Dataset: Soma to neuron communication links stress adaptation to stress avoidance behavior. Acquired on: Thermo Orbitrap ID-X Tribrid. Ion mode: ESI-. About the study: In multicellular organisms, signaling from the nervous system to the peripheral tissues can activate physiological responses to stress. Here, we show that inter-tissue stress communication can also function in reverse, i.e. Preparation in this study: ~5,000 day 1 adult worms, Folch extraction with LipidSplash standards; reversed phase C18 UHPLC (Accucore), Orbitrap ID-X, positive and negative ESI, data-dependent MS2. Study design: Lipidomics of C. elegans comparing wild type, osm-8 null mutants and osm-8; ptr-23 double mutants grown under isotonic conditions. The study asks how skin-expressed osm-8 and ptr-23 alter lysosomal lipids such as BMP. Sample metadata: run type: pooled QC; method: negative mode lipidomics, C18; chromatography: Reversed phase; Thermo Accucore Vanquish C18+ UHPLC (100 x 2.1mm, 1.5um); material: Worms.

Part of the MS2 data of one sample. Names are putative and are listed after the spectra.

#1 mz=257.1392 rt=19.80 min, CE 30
257.139 100 C13H21O5- precursor
87.009 55 C3H3O3-
155.072 48 C8H11O3-
59.014 38 C2H3O2-
#2 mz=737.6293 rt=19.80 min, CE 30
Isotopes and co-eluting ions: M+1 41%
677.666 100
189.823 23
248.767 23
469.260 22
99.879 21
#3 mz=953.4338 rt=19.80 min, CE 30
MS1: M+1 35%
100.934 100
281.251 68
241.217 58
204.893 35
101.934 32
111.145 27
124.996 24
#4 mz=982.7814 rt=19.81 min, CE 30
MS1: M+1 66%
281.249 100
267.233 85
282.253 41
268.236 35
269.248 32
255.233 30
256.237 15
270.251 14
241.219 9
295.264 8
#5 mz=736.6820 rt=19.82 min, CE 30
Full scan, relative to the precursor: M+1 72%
676.660 100 C44H86NO3- (C2H4O2 lost)
434.441 29
677.671 20
684.829 9
207.998 9
119.044 8
#6 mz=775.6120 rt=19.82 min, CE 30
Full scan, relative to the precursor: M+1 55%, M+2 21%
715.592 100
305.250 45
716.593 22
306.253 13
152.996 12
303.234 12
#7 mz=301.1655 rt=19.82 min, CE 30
59.014 100 C2H3O2-
121.030 94 C7H5O2-
301.166 45 C15H25O6- precursor
57.035 36 C3H5O-
87.009 36 C3H3O3-
99.009 27 C4H3O3-
#8 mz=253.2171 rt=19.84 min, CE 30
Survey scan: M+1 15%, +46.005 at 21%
253.217 100 C16H29O2- precursor
209.155 32 C13H21O2- (C3H8 lost)
171.102 7
127.077 3 C7H11O2-
151.076 3
59.014 3 C2H3O2-
97.066 2 C6H9O-
111.045 2 C6H7O2-
57.035 2 C3H5O-
87.009 2

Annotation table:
1 (257.1392): The ion is C13H21O5-.
2 (737.6293): Unknown.
3 (953.4338): Unassigned.
4 (982.7814): Unassigned.
5 (736.6820): Ion C46H90NO5-, likely [M+CH3COO]- of C44H87NO3; structure open. Likely class: Sphingolipids.
6 (775.6120): No annotation.
7 (301.1655): The ion is C15H25O6-.
8 (253.2171): The ion is C16H29O2-. Possibly formed in the source.
